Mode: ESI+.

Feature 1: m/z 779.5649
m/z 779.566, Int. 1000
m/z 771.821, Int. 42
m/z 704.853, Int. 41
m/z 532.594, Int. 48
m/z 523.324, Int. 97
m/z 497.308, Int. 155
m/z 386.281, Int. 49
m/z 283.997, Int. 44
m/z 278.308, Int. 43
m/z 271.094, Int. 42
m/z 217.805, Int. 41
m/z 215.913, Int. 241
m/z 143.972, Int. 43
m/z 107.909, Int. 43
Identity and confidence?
No confident match or formula. Observed at 1955 s.

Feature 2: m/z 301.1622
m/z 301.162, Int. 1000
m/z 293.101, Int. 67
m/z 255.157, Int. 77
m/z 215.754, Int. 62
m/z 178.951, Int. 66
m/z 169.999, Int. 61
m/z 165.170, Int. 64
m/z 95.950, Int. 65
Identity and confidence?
No annotation. Observed at 1981 s.

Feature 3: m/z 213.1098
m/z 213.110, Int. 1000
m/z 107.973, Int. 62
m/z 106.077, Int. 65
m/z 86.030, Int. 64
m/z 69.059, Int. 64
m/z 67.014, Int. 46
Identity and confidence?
No annotation. Observed at 2036 s.

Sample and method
Source given for the study: environmental samples
This injection: extract: PPL solid-phase extraction; material: algae extract 45% in marine DOM; method: laboratory 24
Title: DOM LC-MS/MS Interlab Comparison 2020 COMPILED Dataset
